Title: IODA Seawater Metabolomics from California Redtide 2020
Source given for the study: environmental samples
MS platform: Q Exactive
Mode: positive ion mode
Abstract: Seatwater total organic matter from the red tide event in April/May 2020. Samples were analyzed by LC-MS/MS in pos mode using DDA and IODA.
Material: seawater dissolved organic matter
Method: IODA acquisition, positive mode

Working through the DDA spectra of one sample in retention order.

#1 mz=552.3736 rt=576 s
89.0602:100[C4H9O2+] 283.1748:68[C12H27O7+] 133.0859:67 171.0651:54[C8H11O4+] 279.1953:51[C17H27O3+] 297.2057:34[C17H29O4+] 99.0444:33[C5H7O2+] 235.1690:28[C15H23O2+] 517.3374:21[C27H49O9+ (loss of H2O + NH3)] 177.1122:20[C8H17O4+] 125.0599:13[C7H9O2+] 217.1586:7[C15H21O+] 95.0859:6[C7H11+] 87.0445:6[C4H7O2+]
Interpretation: Likely formula C27H50O10 ([M+NH4]+, ion C27H54NO10+). (p = 0.93)

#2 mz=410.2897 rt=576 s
119.0857:100[C9H11+] 131.0856:96 91.0547:92[C7H7+] 117.0701:88[C9H9+] 93.0703:77[C7H9+] 105.0702:74[C8H9+] 147.0803:73[C10H11O+] 81.0704:70[C6H9+] 143.0855:69[C11H11+] 169.1010:68[C13H13+] 129.0699:67[C10H9+] 79.0548:61[C6H7+] 145.1011:59 183.1165:54[C14H15+]
Interpretation: Composition C23H40NO5+; not identified further. (p = 1.00)

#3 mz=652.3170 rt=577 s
155.0702:100[C8H11O3+] 87.0446:28[C4H7O2+] 259.1173:21[C12H19O6+] 173.0810:15[C8H13O4+] 345.1542:12[C16H25O8+] 241.1065:12[C12H17O5+] 101.0601:10[C5H9O2+] 119.0704:8[C5H11O3+] 291.1437:8[C13H23O7+] 205.1068:8[C9H17O5+] 377.1807:6[C17H29O9+]
Interpretation: Likely formula C29H46O15 ([M+NH4]+, ion C29H50NO15+). Class: Carboxylic acids and derivatives. (p = 0.91).
Possible structures for C29H46O15 [M+NH4]+ (probability): COC(=O)CC(C)OC(=O)CC(C)OC(=O)CC(C)OC(=O)CC(C)OC(=O)CC(C)OC(=O)CC(C)OC(=O)CC(C)O (in silico): 15%; something else: 85%

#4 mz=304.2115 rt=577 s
241.1431:100[C13H21O4+ (loss of C2H9NO)] 223.1326:37[C13H19O3+ (loss of C2H11NO2)] 255.1588:31[C14H23O4+ (loss of CH7NO)] 167.1429:30[C11H19O+ (loss of C4H11NO4)] 195.1378:19[C12H19O2+ (loss of C3H11NO3)] 205.1222:19[C13H17O2+ (loss of C2H13NO3)] 111.0443:17[C6H7O2+ (loss of C9H23NO3)] 177.1273:10[C12H17O+ (loss of C3H13NO4)] 81.0704:9[C6H9+] 159.1167:8[C12H15+ (loss of C3H15NO5)] 149.1324:7[C11H17+ (loss of C4H13NO5)] 123.1170:6[C9H15+ (loss of C6H15NO5)] 145.1011:6 187.1116:5[C13H15O+ (loss of C2H15NO4)]
Interpretation: Composition C15H30NO5+; not identified further. (p = 1.00)

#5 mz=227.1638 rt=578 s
209.1532:100[C13H21O2+ (loss of H2O)] 139.0751:86[C8H11O2+ (loss of C5H12O)] 95.0858:62[C7H11+ (loss of C6H12O3)] 227.1635:59[C13H23O3+ precursor] 121.1012:56 109.1013:52[C8H13+ (loss of C5H10O3)] 149.1322:47[C11H17+ (loss of C2H6O3)] 151.1479:44[C11H19+ (loss of C2H4O3)] 191.1790:36 135.1167:33[C10H15+ (loss of C3H8O3)] 83.0860:32[C6H11+ (loss of C7H12O3)] 107.0857:32[C8H11+ (loss of C5H12O3)] 123.1168:24[C9H15+ (loss of C4H8O3)] 93.0702:23[C7H9+ (loss of C6H14O3)]
Interpretation: Composition C13H23O3+; not identified further. (p = 1.00)

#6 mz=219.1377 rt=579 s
219.1379:100[C14H19O2+ precursor] 173.1324:25[C13H17+ (loss of CH2O2)] 159.1168:20[C12H15+ (loss of C2H4O2)] 145.1011:17 123.0806:14 131.0856:13 109.0651:12[C7H9O+ (loss of C7H10O)] 163.0753:11[C10H11O2+ (loss of C4H8)] 137.0961:11[C9H13O+ (loss of C5H6O)] 177.1272:10[C12H17O+ (loss of C2H2O)] 177.0910:9[C11H13O2+ (loss of C3H6)] 187.1116:9[C13H15O+ (loss of CH4O)] 191.1429:8[C13H19O+ (loss of CO)] 117.0700:8[C9H9+ (loss of C5H10O2)]
Interpretation: Composition C14H19O2+; not identified further. (p = 1.00)

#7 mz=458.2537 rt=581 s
400.2120:100[C23H30NO5+ (loss of C3H6O)] 324.1958:86[C21H26NO2+ (loss of C5H10O4)] 91.0548:62[C7H7+] 382.2009:56[C23H28NO4+ (loss of C3H8O2)] 117.0549:45[C5H9O3+] 115.0868:43 131.0856:41 137.0598:33[C8H9O2+] 81.0705:31[C6H9+] 105.0703:29[C8H9+] 169.1010:29[C13H13+] 109.0652:28[C7H9O+] 107.0859:26[C8H11+] 95.0861:25[C7H11+]
Interpretation: Composition C26H36NO6+; not identified further. (p = 0.93)

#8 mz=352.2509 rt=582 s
334.2409:100[C17H36NO3S+ (loss of H2O)] 124.0065:74[C2H6NO3S+] 352.2521:25[C17H38NO4S+ precursor] 95.0860:20[C7H11+] 81.0705:19[C6H9+] 109.1015:15[C8H13+] 252.2685:15[C17H34N+ (loss of H4O4S)] 83.0497:15[C5H7O+] 105.9961:11[C2H4NO2S+] 83.0861:8[C6H11+] 123.1170:7[C9H15+] 107.0859:6[C8H11+] 97.1016:5[C7H13+] 93.0704:5[C7H9+]
Interpretation: Likely formula C17H37NO4S ([M+H]+, ion C17H38NO4S+). Class: Organic sulfonic acids and derivatives. (p = 0.95).
Possible structures for C17H37NO4S [M+H]+ (probability): Capnine, CC(C)CCCCCCCCCCCC(O)C(N)CS(=O)(=O)O: 30%; CCCCCCCCCCCCCCC(O)C(N)CS(=O)(=O)O (in silico): 8%; something else: 62%

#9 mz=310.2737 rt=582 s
81.0705:100[C6H9+] 243.1377:86 225.1272:70 261.1483:60 265.1796:58 183.1168:53 95.0860:51[C7H11+] 292.2631:48[C19H34NO+ (loss of H2O)] 86.0606:47[C4H8NO+] 197.1324:45 131.0856:39 119.0857:38[C9H11+ (loss of C10H25NO2)] 207.1167:37 105.0702:35[C8H9+]
Interpretation: Composition C19H36NO2+; not identified further. (p = 0.99)

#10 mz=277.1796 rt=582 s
277.1796:100[C17H25O3+ precursor] 121.1013:72 137.0597:63[C8H9O2+ (loss of C9H16O)] 123.0806:53 93.0703:50[C7H9+ (loss of C10H16O3)] 109.0651:49[C7H9O+ (loss of C10H16O2)] 81.0704:47[C6H9+ (loss of C11H16O3)] 119.0857:42[C9H11+ (loss of C8H14O3)] 95.0860:40[C7H11+ (loss of C10H14O3)] 107.0858:38[C8H11+ (loss of C9H14O3)] 133.1012:37 149.0960:36[C10H13O+ (loss of C7H12O2)] 161.0960:35[C11H13O+ (loss of C6H12O2)] 105.0702:35[C8H9+ (loss of C9H16O3)]
Interpretation: Composition C17H25O3+; not identified further. (p = 1.00)

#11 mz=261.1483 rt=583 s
261.1489:100[C16H21O3+ precursor] 201.1273:60[C14H17O+ (loss of C2H4O2)] 243.1378:47[C16H19O2+ (loss of H2O)] 183.1168:46[C14H15+ (loss of C2H6O3)] 187.1118:42[C13H15O+ (loss of C3H6O2)] 105.0702:41[C8H9+ (loss of C8H12O3)] 131.0856:40 117.0700:39[C9H9+ (loss of C7H12O3)] 159.0805:38[C11H11O+ (loss of C5H10O2)] 119.0857:37[C9H11+ (loss of C7H10O3)] 145.1011:37 147.0804:37[C10H11O+ (loss of C6H10O2)] 91.0547:36[C7H7+ (loss of C9H14O3)] 229.1221:36[C15H17O2+ (loss of CH4O)]
Interpretation: Composition C16H21O3+; not identified further. (p = 1.00)

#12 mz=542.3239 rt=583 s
184.0733:100[C5H15NO4P+] 104.1073:65[C5H14NO+] 86.0970:21[C5H12N+] 542.3247:11[C28H49NO7P+ precursor] 145.0860:9 124.9999:9[C2H6O4P+] 524.3123:5[C28H47NO6P+ (loss of H2O)]
Interpretation: [M+H]+ of LPC 20:5, C28H48NO7P (rule-based lipid annotation).

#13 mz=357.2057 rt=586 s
357.2048:100[C22H29O4+ precursor] 81.0704:93[C6H9+] 95.0859:87[C7H11+] 93.0703:84[C7H9+] 131.0855:76 119.0856:76[C9H11+] 91.0546:72[C7H7+] 105.0702:72[C8H9+] 107.0858:71[C8H11+] 145.1011:68 143.0854:60[C11H11+] 117.0700:60[C9H9+] 133.1011:58 79.0548:57[C6H7+]
Interpretation: Composition C22H29O4+; not identified further. (p = 1.00)

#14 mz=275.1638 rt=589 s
243.1378:100[C16H19O2+ (loss of CH4O)] 275.1638:67[C17H23O3+ precursor] 215.1429:62[C15H19O+ (loss of C2H4O2)] 161.0961:58[C11H13O+ (loss of C6H10O2)] 119.0857:43[C9H11+ (loss of C8H12O3)] 197.1325:41[C15H17+ (loss of C2H6O3)] 95.0860:40[C7H11+ (loss of C10H12O3)] 133.1012:38 183.1168:36[C14H15+ (loss of C3H8O3)] 105.0702:35[C8H9+ (loss of C9H14O3)] 135.0805:32 225.1273:31[C16H17O+ (loss of CH6O2)] 149.0961:31[C10H13O+ (loss of C7H10O2)] 201.1274:31[C14H17O+ (loss of C3H6O2)]
Interpretation: Composition C17H23O3+; not identified further. (p = 0.99)

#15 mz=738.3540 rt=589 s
155.0702:100[C8H11O3+] 87.0446:22[C4H7O2+] 259.1174:17[C12H19O6+] 173.0809:12[C8H13O4+] 345.1541:11[C16H25O8+] 241.1068:11[C12H17O5+] 101.0601:8[C5H9O2+] 291.1433:6[C13H23O7+] 119.0705:5[C5H11O3+] 205.1068:5[C9H17O5+]
Interpretation: Likely formula C33H52O17 ([M+NH4]+, ion C33H56NO17+). Class: Carboxylic acids and derivatives. (p = 0.97).
Possible structures for C33H52O17 [M+NH4]+ (probability): COC(=O)CC(C)OC(=O)CC(C)OC(=O)CC(C)OC(=O)CC(C)OC(=O)CC(C)OC(=O)CC(C)OC(=O)CC(C)OC(=O)CC(C)O (in silico): 19%; something else: 81%

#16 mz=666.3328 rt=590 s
155.0703:100[C8H11O3+] 83.0497:54[C5H7O+] 87.0446:32[C4H7O2+] 101.0601:26[C5H9O2+] 169.0861:20[C9H13O3+] 259.1169:19[C12H19O6+] 173.0812:18[C8H13O4+] 184.0735:11[C9H12O4+•] 93.0704:10[C7H9+] 105.0703:10[C8H9+] 109.0651:10[C7H9O+] 107.0858:10[C8H11+] 119.0855:9[C9H11+] 95.0861:9[C7H11+]
Interpretation: Likely formula C30H48O15 ([M+NH4]+, ion C30H52NO15+). Class: Carboxylic acids and derivatives. (p = 0.93)

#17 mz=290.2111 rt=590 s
172.1694:100[C10H22NO+ (loss of C8H6O)] 91.0547:23[C7H7+ (loss of C11H21NO2)] 290.2112:12[C18H28NO2+ precursor] 154.1589:6[C10H20N+ (loss of C8H8O2)] 81.0704:4[C6H9+]
Interpretation: Likely formula C18H27NO2 ([M+H]+, ion C18H28NO2+). Class: Benzene and substituted derivatives. (p = 0.97)

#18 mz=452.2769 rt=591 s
311.2580:100[C19H35O3+ (loss of C2H8NO4P)] 95.0860:12[C7H11+] 81.0705:12[C6H9+] 121.1014:9 93.0704:8[C7H9+] 135.1169:7[C10H15+] 83.0861:7[C6H11+] 109.1015:6[C8H13+] 280.2635:6[C18H34NO+ (loss of C3H9O6P)] 107.0859:6[C8H11+] 97.1016:5[C7H13+] 79.0549:5[C6H7+] 101.0601:4[C5H9O2+]
Interpretation: lysophosphatidylethanolamine; LPE 16:1; C21H42NO7P; [M+H]+.

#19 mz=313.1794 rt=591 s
313.1796:100[C20H25O3+ precursor] 95.0860:77[C7H11+] 295.2821:75 119.0858:74[C9H11+ (loss of C11H14O3)] 123.0442:73[C7H7O2+ (loss of C13H18O)] 81.0705:71[C6H9+] 109.1015:69[C8H13+] 133.1012:64 105.0702:58[C8H9+] 107.0859:57[C8H11+] 93.0704:54[C7H9+] 137.0961:54[C9H13O+ (loss of C11H12O2)] 121.1013:53 79.0548:53[C6H7+]
Interpretation: Composition C20H25O3+; not identified further. (p = 1.00)

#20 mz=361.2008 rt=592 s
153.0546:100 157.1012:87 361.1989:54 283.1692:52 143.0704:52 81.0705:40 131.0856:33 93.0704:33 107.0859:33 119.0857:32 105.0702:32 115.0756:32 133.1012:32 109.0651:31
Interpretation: Unknown.

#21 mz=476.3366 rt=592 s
91.0547:100[C7H7+] 131.0856:100 93.0703:85[C7H9+] 105.0702:85[C8H9+] 119.0857:84[C9H11+] 117.0701:79[C9H9+] 81.0704:78[C6H9+] 145.1011:74 143.0855:70[C11H11+] 129.0699:69[C10H9+] 171.1167:65[C13H15+] 79.0548:63[C6H7+] 169.1010:63[C13H13+] 107.0858:61[C8H11+]
Interpretation: Composition C28H46NO5+; not identified further. (p = 0.99)

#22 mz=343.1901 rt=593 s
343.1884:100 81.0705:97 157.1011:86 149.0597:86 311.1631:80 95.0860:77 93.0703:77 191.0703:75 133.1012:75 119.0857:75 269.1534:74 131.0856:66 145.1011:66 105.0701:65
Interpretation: Unknown.

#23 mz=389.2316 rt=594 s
389.2305:100[C23H33O5+ precursor] 105.0702:39[C8H9+] 81.0704:38[C6H9+] 93.0704:38[C7H9+] 109.0651:37[C7H9O+] 119.0857:35[C9H11+] 107.0859:34[C8H11+] 95.0860:34[C7H11+] 131.0856:32 91.0547:32[C7H7+] 79.0548:32[C6H7+] 145.1012:31 133.1012:29 121.1014:26
Interpretation: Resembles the [M+H]+ spectrum of Canrenoic acid (CC12CCC(=O)C=C1C=CC1C2CCC2(C)C1CCC2(O)CCC(=O)O, m/z 359.2217); the precursor differs by +CH2O. Formula C23H32O5, [M+H]+. The formula is firmer than the structure.

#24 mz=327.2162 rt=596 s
137.0595:100[C8H9O2+ (loss of C10H22O3)] 277.1794:81[C17H25O3+ (loss of CH6O2)] 295.1899:33[C17H27O4+ (loss of CH4O)] 231.1740:16[C16H23O+ (loss of C2H8O4)] 249.1845:16[C16H25O2+ (loss of C2H6O3)] 111.0442:15[C6H7O2+] 203.1791:11[C15H23+ (loss of C3H8O5)] 81.0704:8[C6H9+] 161.0958:7[C11H13O+ (loss of C7H18O4)] 147.1166:7[C11H15+ (loss of C7H16O5)] 175.1116:6[C12H15O+ (loss of C6H16O4)] 135.1167:6[C10H15+ (loss of C8H16O5)] 213.1635:5[C16H21+ (loss of C2H10O5)] 149.0959:5[C10H13O+ (loss of C8H18O4)]
Interpretation: Composition C18H31O5+; not identified further. (p = 0.98)

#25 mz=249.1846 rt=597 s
137.0597:100[C8H9O2+ (loss of C8H16)] 249.1848:29[C16H25O2+ precursor] 175.1117:28[C12H15O+ (loss of C4H10O)] 189.1273:27[C13H17O+ (loss of C3H8O)] 81.0704:25[C6H9+ (loss of C10H16O2)] 231.1740:21[C16H23O+ (loss of H2O)] 161.0960:20[C11H13O+ (loss of C5H12O)] 133.1012:20 147.1168:20[C11H15+ (loss of C5H10O2)] 203.1793:19[C15H23+ (loss of CH2O2)] 111.0443:18[C6H7O2+ (loss of C10H18)] 119.0856:18[C9H11+ (loss of C7H14O2)] 121.1013:17 95.0859:15[C7H11+ (loss of C9H14O2)]
Interpretation: Composition C16H25O2+; not identified further. (p = 0.99) Possibly an in-source product of 24.

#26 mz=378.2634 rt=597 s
81.0705:100[C6H9+] 131.0856:92 91.0547:92[C7H7+] 117.0701:90[C9H9+] 93.0704:83[C7H9+] 105.0702:83[C8H9+] 119.0858:83[C9H11+] 143.0855:78[C11H11+] 145.1012:72 79.0548:71[C6H7+] 95.0860:68[C7H11+] 157.1012:67[C12H13+] 133.1012:64 129.0699:59[C10H9+]
Interpretation: Composition C22H36NO4+; not identified further. (p = 1.00)

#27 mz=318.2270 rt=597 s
255.1588:100[C14H23O4+ (loss of C2H9NO)] 237.1482:43[C14H21O3+ (loss of C2H11NO2)] 181.1585:29[C12H21O+ (loss of C4H11NO4)] 269.1745:20[C15H25O4+ (loss of CH7NO)] 209.1533:13[C13H21O2+ (loss of C3H11NO3)] 111.0443:12[C6H7O2+] 219.1377:7[C14H19O2+ (loss of C2H13NO3)] 163.1479:7[C12H19+ (loss of C4H13NO5)] 95.0859:6[C7H11+] 173.1324:6[C13H17+ (loss of C3H15NO5)] 81.0704:6[C6H9+] 121.1013:5 191.1429:5[C13H19O+ (loss of C3H13NO4)] 201.1272:5[C14H17O+ (loss of C2H15NO4)]
Interpretation: Composition C16H32NO5+; not identified further. (p = 0.99)

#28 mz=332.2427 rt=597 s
205.1587:100[C14H21O+ (loss of C3H13NO4)] 187.1481:90[C14H19+ (loss of C3H15NO5)] 237.1848:80[C15H25O2+ (loss of C2H9NO3)] 95.0860:27[C7H11+] 121.1014:23 81.0705:22[C6H9+] 109.1015:19[C8H13+] 283.1903:17[C16H27O4+ (loss of CH7NO)] 189.1637:14[C14H21+ (loss of C3H13NO5)] 251.1637:14[C15H23O3+ (loss of C2H11NO2)] 107.0859:12[C8H11+] 145.1012:12 207.1743:11[C14H23O+ (loss of C3H11NO4)] 131.0856:11
Interpretation: Composition C17H34NO5+; not identified further. (p = 1.00)

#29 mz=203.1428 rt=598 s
203.1429:100[C14H19O+ precursor] 185.1324:64[C14H17+ (loss of H2O)] 170.1089:34[C13H14+•] 161.0960:13[C11H13O+ (loss of C3H6)] 157.1012:13[C12H13+ (loss of C2H6O)] 147.0804:10[C10H11O+ (loss of C4H8)] 119.0857:9[C9H11+ (loss of C5H8O)] 83.0497:9[C5H7O+ (loss of C9H12)] 143.0855:9[C11H11+ (loss of C3H8O)] 81.0705:9[C6H9+ (loss of C8H10O)] 133.1012:8 175.1117:8[C12H15O+ (loss of C2H4)] 129.0699:6[C10H9+ (loss of C4H10O)] 105.0702:6[C8H9+ (loss of C6H10O)]
Interpretation: Composition C14H19O+; not identified further. (p = 1.00)

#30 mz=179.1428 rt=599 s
179.1429:100[C12H19O+ precursor] 121.1013:17 123.0806:16 119.0857:14[C9H11+ (loss of C3H8O)] 107.0858:9[C8H11+ (loss of C4H8O)] 123.1169:8[C9H15+ (loss of C3H4O)] 137.0962:7[C9H13O+ (loss of C3H6)] 109.0651:7[C7H9O+ (loss of C5H10)] 105.0702:7[C8H9+ (loss of C4H10O)] 91.0547:6[C7H7+ (loss of C5H12O)] 95.0859:6[C7H11+ (loss of C5H8O)] 133.1012:6 161.1324:5[C12H17+ (loss of H2O)] 147.0804:4
Interpretation: Likely formula C12H18O ([M+H]+, ion C12H19O+). (p = 0.77)

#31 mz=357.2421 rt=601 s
81.0704:100[C6H9+] 105.0703:83[C8H9+] 93.0704:82[C7H9+] 91.0547:82[C7H7+] 131.0856:80 95.0860:77[C7H11+] 119.0857:73[C9H11+] 79.0548:67[C6H7+] 107.0859:64[C8H11+] 145.1012:63 109.0651:62[C7H9O+] 143.0855:60[C11H11+] 133.1013:59 117.0701:59[C9H9+]
Interpretation: Composition C23H33O3+; not identified further. (p = 1.00)

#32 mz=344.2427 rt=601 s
277.1794:100[C17H25O3+ (loss of CH9NO2)] 137.0596:70[C8H9O2+] 295.1900:59[C17H27O4+ (loss of CH7NO)] 249.1846:16[C16H25O2+ (loss of C2H9NO3)] 231.1741:16[C16H23O+ (loss of C2H11NO4)] 111.0443:11[C6H7O2+] 203.1792:10[C15H23+ (loss of C3H11NO5)] 309.2061:6[C18H29O4+ (loss of H2O + NH3)] 81.0704:6[C6H9+] 161.0959:6[C11H13O+ (loss of C7H21NO4)] 147.1166:6[C11H15+ (loss of C7H19NO5)] 135.1167:5[C10H15+] 175.1116:5[C12H15O+ (loss of C6H19NO4)] 213.1635:4[C16H21+ (loss of C2H13NO5)]
Interpretation: Composition C18H34NO5+; not identified further. (p = 1.00)

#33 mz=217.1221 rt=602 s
217.1223:100[C14H17O2+ precursor] 202.0987:72[C13H14O2+•] 171.1168:62[C13H15+ (loss of CH2O2)] 189.1273:22[C13H17O+ (loss of CO)] 156.0934:18[C12H12+•] 157.1012:14[C12H13+ (loss of C2H4O2)] 119.0857:13[C9H11+ (loss of C5H6O2)] 143.0855:12[C11H11+ (loss of C3H6O2)] 159.0804:9[C11H11O+ (loss of C3H6O)] 158.1090:8[C12H14+•] 161.0960:7[C11H13O+ (loss of C3H4O)] 173.1325:7[C13H17+ (loss of CO2)] 133.1013:7 131.0857:6
Interpretation: Composition C14H17O2+; not identified further. (p = 0.99)
